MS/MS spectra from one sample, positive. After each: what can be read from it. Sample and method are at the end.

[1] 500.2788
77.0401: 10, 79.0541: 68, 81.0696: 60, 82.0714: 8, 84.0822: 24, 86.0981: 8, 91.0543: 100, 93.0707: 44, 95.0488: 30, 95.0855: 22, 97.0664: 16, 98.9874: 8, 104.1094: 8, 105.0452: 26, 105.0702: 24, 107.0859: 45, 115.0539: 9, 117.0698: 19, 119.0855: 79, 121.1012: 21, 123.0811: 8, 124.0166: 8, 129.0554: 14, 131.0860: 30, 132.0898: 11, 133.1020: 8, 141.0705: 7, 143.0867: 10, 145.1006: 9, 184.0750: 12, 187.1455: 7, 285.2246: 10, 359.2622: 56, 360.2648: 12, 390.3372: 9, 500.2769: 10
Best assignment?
Ion formula C25H43NO7P+; adduct and structure open. Class: Glycerophospholipids. Retention 167 s.
Peaks: 500.2769 = C25H43NO7P+ (precursor) | 359.2622 = C23H35O3+ | 285.2246 = C20H29O+ | 145.1006 = C11H13+ | 143.0867 = C11H11+ | 141.0705 = C11H9+ | 133.1020 = C10H13+ | 131.0860 = C10H11+ | 129.0554 = C6H9O3+ | 124.0166 = C2H7NO3P+ | 123.0811 = C8H11O+ | 121.1012 = C9H13+ | 119.0855 = C9H11+ | 117.0698 = C9H9+ | 115.0539 = C9H7+ | 107.0859 = C8H11+ | 105.0702 = C8H9+ | 97.0664 = C6H9O+ | 95.0855 = C7H11+ | 95.0488 = C6H7O+ | 93.0707 = C7H9+ | 91.0543 = C7H7+ | 86.0981 = C5H12N+ | 84.0822 = C5H10N+ | 81.0696 = C6H9+ | 79.0541 = C6H7+ | 77.0401 = C6H5+

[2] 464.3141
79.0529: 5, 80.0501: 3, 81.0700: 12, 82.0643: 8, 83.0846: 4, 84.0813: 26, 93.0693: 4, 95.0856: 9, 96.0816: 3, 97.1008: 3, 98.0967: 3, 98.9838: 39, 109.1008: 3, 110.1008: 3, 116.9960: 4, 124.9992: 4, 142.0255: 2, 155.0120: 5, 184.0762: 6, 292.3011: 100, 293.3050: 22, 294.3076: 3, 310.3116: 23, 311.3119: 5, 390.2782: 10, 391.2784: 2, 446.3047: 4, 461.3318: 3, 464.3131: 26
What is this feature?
[M+H]+ of C23H46NO6P. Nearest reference: LPE O-18:2; the fit is partial. Retention 187 s.
Peaks: 464.3131 = C23H47NO6P+ (precursor) | 390.2782 = C20H41NO4P+ | 310.3116 = C20H40NO+ | 292.3011 = C20H38N+ | 142.0255 = C2H9NO4P+ | 109.1008 = C8H13+ | 98.9838 = H4O4P+ | 97.1008 = C7H13+ | 96.0816 = C6H10N+ | 95.0856 = C7H11+ | 93.0693 = C7H9+ | 84.0813 = C5H10N+ | 83.0846 = C6H11+ | 82.0643 = C5H8N+ | 81.0700 = C6H9+ | 79.0529 = C6H7+

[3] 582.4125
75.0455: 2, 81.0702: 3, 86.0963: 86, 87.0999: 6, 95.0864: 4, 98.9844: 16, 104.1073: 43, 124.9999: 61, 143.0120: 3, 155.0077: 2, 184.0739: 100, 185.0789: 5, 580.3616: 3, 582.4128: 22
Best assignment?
Ion formula C29H61NO8P+; adduct and structure open. Class: Glycerophospholipids. Retention 187 s.
Peaks: 582.4128 = C29H61NO8P+ (precursor) | 104.1073 = C5H14NO+ | 98.9844 = H4O4P+ | 95.0864 = C7H11+ | 86.0963 = C5H12N+

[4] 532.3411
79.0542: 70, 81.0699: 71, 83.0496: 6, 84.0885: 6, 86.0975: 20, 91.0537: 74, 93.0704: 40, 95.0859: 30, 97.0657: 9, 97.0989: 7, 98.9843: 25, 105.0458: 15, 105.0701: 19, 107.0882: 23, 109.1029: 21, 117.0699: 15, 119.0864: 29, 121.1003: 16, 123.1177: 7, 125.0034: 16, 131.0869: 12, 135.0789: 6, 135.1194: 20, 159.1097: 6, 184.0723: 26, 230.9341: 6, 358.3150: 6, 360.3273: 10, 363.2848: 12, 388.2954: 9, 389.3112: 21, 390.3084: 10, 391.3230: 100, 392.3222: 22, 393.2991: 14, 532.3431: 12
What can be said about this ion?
Ion formula C27H51NO7P+; adduct and structure open. Retention 194 s.
Peaks: 532.3431 = C27H51NO7P+ (precursor) | 393.2991 = C24H41O4+ | 391.3230 = C25H43O3+ | 388.2954 = C21H43NO3P+ | 360.3273 = C24H42NO+ | 358.3150 = C24H40NO+ | 131.0869 = C10H11+ | 123.1177 = C9H15+ | 121.1003 = C9H13+ | 119.0864 = C9H11+ | 117.0699 = C9H9+ | 109.1029 = C8H13+ | 105.0701 = C8H9+ | 98.9843 = H4O4P+ | 97.0657 = C6H9O+ | 95.0859 = C7H11+ | 93.0704 = C7H9+ | 91.0537 = C7H7+ | 86.0975 = C5H12N+ | 83.0496 = C5H7O+ | 81.0699 = C6H9+ | 79.0542 = C6H7+

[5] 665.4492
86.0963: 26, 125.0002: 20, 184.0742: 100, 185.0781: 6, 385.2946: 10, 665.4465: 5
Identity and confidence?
Likely formula C33H65N2O9P ([M+H]+, ion C33H66N2O9P+). Class: Glycerophospholipids. Retention 196 s.
Possible structures for C33H65N2O9P [M+H]+ (probability): CCCCCCCCCCCCCCCC(=O)OCC(COP(=O)([O-])OCC[N+](C)(C)C)OC(=O)CCCCCCCC(N)=O, p=43% | something else, p=57%
Peaks: 665.4465 = C33H66N2O9P+ (precursor) | 385.2946 = C22H41O5+ | 86.0963 = C5H12N+

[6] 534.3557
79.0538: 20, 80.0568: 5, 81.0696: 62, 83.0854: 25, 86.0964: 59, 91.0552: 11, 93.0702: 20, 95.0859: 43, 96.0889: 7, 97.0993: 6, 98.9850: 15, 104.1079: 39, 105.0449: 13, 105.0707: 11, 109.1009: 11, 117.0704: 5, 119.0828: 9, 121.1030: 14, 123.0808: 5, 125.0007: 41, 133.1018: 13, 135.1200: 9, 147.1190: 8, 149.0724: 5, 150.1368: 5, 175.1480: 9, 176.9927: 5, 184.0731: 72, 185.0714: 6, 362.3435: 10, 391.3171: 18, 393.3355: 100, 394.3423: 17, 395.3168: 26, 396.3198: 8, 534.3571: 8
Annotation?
Ion formula C27H53NO7P+; adduct and structure open. Class: Glycerophospholipids. Retention 203 s.
Peaks: 534.3571 = C27H53NO7P+ (precursor) | 395.3168 = C24H43O4+ | 394.3423 = C21H49NO3P+ | 393.3355 = C25H45O3+ | 362.3435 = C24H44NO+ | 175.1480 = C13H19+ | 133.1018 = C10H13+ | 123.0808 = C8H11O+ | 121.1030 = C9H13+ | 117.0704 = C9H9+ | 109.1009 = C8H13+ | 105.0707 = C8H9+ | 104.1079 = C5H14NO+ | 98.9850 = H4O4P+ | 95.0859 = C7H11+ | 93.0702 = C7H9+ | 91.0552 = C7H7+ | 86.0964 = C5H12N+ | 83.0854 = C6H11+ | 81.0696 = C6H9+ | 79.0538 = C6H7+

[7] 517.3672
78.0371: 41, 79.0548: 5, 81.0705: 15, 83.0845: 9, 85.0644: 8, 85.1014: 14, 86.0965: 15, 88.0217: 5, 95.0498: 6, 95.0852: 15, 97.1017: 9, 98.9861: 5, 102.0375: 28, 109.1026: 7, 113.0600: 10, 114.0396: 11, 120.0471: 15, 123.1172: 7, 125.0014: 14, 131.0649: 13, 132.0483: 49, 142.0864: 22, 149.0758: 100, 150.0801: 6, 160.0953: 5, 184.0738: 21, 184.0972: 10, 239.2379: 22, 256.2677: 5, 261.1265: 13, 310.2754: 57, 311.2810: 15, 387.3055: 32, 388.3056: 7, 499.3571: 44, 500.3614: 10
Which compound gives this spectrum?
Likely formula C27H52N2O5S ([M+H]+, ion C27H53N2O5S+). Retention 226 s.
Possible structures for C27H52N2O5S [M+H]+ (probability): CCCCCCCCCCCCCCCC(=O)SCCNC(=O)CCNC(=O)C(O)C(C)(C)CO (in silico), p=14% | CC(C)CCCCCCCCCCCCC(=O)SCCNC(=O)CCNC(=O)C(O)C(C)(C)CO (in silico), p=3% | something else, p=83%
Peaks: 499.3571 = C27H51N2O4S+ | 310.2754 = C19H36NO2+ | 239.2379 = C16H31O+ | 184.0972 = C9H14NO3+ | 149.0758 = C5H13N2OS+ | 142.0864 = C7H12NO2+ | 132.0483 = C5H10NOS+ | 131.0649 = C5H11N2S+ | 123.1172 = C9H15+ | 120.0471 = C4H10NOS+ | 113.0600 = C6H9O2+ | 109.1026 = C8H13+ | 102.0375 = C4H8NS+ | 97.1017 = C7H13+ | 95.0852 = C7H11+ | 95.0498 = C6H7O+ | 88.0217 = C3H6NS+ | 86.0965 = C5H12N+ | 85.1014 = C6H13+ | 85.0644 = C5H9O+ | 83.0845 = C6H11+ | 81.0705 = C6H9+ | 79.0548 = C6H7+ | 78.0371 = C2H8NS+

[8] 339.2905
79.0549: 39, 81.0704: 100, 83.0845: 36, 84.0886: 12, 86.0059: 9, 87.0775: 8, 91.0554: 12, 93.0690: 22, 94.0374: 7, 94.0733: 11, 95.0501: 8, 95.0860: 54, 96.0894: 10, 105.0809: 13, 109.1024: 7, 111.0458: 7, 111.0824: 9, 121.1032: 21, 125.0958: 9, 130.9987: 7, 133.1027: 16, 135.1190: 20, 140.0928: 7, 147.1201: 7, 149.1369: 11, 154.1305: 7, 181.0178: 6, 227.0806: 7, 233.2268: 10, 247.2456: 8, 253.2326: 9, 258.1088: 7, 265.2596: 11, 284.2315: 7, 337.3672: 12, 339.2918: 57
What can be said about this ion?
Ion formula C21H39O3+; adduct and structure open. Retention 228 s.
Peaks: 339.2918 = C21H39O3+ (precursor) | 233.2268 = C17H29+ | 133.1027 = C10H13+ | 125.0958 = C8H13O+ | 121.1032 = C9H13+ | 111.0824 = C7H11O+ | 111.0458 = C6H7O2+ | 109.1024 = C8H13+ | 95.0860 = C7H11+ | 95.0501 = C6H7O+ | 93.0690 = C7H9+ | 91.0554 = C7H7+ | 83.0845 = C6H11+ | 81.0704 = C6H9+ | 79.0549 = C6H7+

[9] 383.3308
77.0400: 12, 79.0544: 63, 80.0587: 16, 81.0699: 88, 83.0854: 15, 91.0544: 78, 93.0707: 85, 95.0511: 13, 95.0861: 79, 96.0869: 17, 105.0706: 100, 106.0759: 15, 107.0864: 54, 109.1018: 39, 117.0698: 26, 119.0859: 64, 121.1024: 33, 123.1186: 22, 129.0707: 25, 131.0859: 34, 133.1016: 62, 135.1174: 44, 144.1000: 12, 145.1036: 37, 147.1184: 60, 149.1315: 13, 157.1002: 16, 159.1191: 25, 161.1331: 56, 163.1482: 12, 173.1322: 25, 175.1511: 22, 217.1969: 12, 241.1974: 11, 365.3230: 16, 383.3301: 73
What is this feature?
Ion formula C27H43O+; adduct and structure open. Retention 237 s.
Peaks: 383.3301 = C27H43O+ (precursor) | 365.3230 = C27H41+ | 241.1974 = C18H25+ | 217.1969 = C16H25+ | 173.1322 = C13H17+ | 163.1482 = C12H19+ | 161.1331 = C12H17+ | 157.1002 = C12H13+ | 149.1315 = C11H17+ | 147.1184 = C11H15+ | 135.1174 = C10H15+ | 133.1016 = C10H13+ | 131.0859 = C10H11+ | 129.0707 = C10H9+ | 123.1186 = C9H15+ | 121.1024 = C9H13+ | 119.0859 = C9H11+ | 117.0698 = C9H9+ | 109.1018 = C8H13+ | 107.0864 = C8H11+ | 105.0706 = C8H9+ | 95.0861 = C7H11+ | 95.0511 = C6H7O+ | 93.0707 = C7H9+ | 91.0544 = C7H7+ | 83.0854 = C6H11+ | 81.0699 = C6H9+ | 79.0544 = C6H7+ | 77.0400 = C6H5+

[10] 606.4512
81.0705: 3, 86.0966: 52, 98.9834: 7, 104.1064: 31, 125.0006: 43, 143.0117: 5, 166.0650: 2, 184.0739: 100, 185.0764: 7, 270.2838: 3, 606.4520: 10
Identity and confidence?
[M+H]+ of LPC 24:1, C32H64NO7P (rule-based lipid annotation). Retention 243 s.
Peaks: 606.4520 = C32H65NO7P+ (precursor) | 104.1064 = C5H14NO+ | 98.9834 = H4O4P+ | 86.0966 = C5H12N+

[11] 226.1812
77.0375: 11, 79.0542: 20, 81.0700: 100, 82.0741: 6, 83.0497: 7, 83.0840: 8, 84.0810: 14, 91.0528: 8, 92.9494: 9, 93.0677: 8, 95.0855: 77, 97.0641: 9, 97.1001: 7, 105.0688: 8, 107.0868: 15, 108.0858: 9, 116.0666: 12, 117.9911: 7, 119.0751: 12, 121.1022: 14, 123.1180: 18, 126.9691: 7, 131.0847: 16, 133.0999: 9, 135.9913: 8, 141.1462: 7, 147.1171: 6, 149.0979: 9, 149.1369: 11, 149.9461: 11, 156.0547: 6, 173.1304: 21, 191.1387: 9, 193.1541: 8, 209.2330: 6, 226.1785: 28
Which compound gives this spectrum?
Ion formula C13H24NO2+; adduct and structure open. Retention 247 s.
Peaks: 226.1785 = C13H24NO2+ (precursor) | 149.0979 = C10H13O+ | 147.1171 = C11H15+ | 131.0847 = C10H11+ | 123.1180 = C9H15+ | 121.1022 = C9H13+ | 107.0868 = C8H11+ | 105.0688 = C8H9+ | 97.1001 = C7H13+ | 97.0641 = C6H9O+ | 95.0855 = C7H11+ | 83.0497 = C5H7O+ | 81.0700 = C6H9+ | 79.0542 = C6H7+ | 77.0375 = C6H5+

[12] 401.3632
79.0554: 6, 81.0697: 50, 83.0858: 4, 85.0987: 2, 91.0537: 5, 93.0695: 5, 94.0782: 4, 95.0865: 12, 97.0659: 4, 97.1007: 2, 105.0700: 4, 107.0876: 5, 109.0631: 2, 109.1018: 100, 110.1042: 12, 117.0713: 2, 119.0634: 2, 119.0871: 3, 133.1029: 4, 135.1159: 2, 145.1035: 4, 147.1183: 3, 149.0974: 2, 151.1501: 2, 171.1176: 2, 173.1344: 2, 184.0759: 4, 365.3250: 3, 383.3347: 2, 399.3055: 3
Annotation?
Ion formula probably C24H49O4+. Class: Fatty Acyls. Retention 255 s.
Peaks: 109.1018 = C8H13+ | 95.0865 = C7H11+ | 93.0695 = C7H9+ | 91.0537 = C7H7+ | 81.0697 = C6H9+ | 79.0554 = C6H7+

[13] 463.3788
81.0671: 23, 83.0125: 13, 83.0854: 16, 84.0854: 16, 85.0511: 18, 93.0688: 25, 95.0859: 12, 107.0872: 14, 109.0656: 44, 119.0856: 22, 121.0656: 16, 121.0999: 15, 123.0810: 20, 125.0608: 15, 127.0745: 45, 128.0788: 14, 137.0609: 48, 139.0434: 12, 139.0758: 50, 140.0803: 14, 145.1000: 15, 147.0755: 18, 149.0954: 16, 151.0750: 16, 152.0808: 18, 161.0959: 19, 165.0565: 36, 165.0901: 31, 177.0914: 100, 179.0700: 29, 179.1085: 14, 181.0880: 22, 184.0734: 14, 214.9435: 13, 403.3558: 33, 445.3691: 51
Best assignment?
Ion formula probably C29H51O4+. Retention 260 s.
Peaks: 445.3691 = C29H49O3+ | 403.3558 = C27H47O2+ | 181.0880 = C10H13O3+ | 179.1085 = C11H15O2+ | 179.0700 = C10H11O3+ | 177.0914 = C11H13O2+ | 165.0901 = C10H13O2+ | 165.0565 = C9H9O3+ | 161.0959 = C11H13O+ | 151.0750 = C9H11O2+ | 149.0954 = C10H13O+ | 139.0758 = C8H11O2+ | 137.0609 = C8H9O2+ | 127.0745 = C7H11O2+ | 125.0608 = C7H9O2+ | 123.0810 = C8H11O+ | 121.0656 = C8H9O+ | 119.0856 = C9H11+ | 109.0656 = C7H9O+ | 107.0872 = C8H11+ | 95.0859 = C7H11+ | 93.0688 = C7H9+ | 83.0854 = C6H11+ | 83.0125 = C4H3O2+

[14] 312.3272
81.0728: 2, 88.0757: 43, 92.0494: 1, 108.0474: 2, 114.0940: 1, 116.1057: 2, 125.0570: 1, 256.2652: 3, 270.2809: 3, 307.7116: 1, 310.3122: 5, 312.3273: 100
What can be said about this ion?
Likely formula C20H41NO ([M+H]+, ion C20H42NO+). Retention 267 s.
Possible structures for C20H41NO [M+H]+ (probability): 4-hexadecylmorpholine, CCCCCCCCCCCCCCCCN1CCOCC1, p=8% | Icosanamide, CCCCCCCCCCCCCCCCCCCC(N)=O, p=3% | N-hexadecyl-2-methylpropanamide, CCCCCCCCCCCCCCCCNC(=O)C(C)C, p=3% | something else, p=86%
Peaks: 312.3273 = C20H42NO+ (precursor) | 270.2809 = C17H36NO+ | 256.2652 = C16H34NO+ | 88.0757 = C4H10NO+

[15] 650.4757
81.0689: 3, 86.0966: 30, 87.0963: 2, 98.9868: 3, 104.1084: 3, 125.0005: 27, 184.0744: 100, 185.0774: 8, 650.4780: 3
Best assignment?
[M+H]+ of PC 26:0, C34H68NO8P (rule-based lipid annotation). Retention 271 s.
Peaks: 650.4780 = C34H69NO8P+ (precursor) | 86.0966 = C5H12N+

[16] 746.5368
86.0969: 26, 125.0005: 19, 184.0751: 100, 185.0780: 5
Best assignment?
[M+H]+ of PC 32:2;O, C40H76NO9P. Retention 280 s.
Peaks: 86.0969 = C5H12N+

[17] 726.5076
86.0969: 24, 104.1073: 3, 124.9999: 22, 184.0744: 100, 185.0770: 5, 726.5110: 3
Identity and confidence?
phosphatidylcholine; PC 32:4; C40H72NO8P; [M+H]+. Retention 281 s.
Peaks: 726.5110 = C40H73NO8P+ (precursor) | 86.0969 = C5H12N+

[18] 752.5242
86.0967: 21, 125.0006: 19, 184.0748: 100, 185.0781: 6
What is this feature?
phosphatidylcholine; PC 34:5; C42H74NO8P; [M+H]+. Retention 285 s.
Peaks: 86.0967 = C5H12N+

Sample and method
Species: Mus musculus
Acquired on: maXis
Project: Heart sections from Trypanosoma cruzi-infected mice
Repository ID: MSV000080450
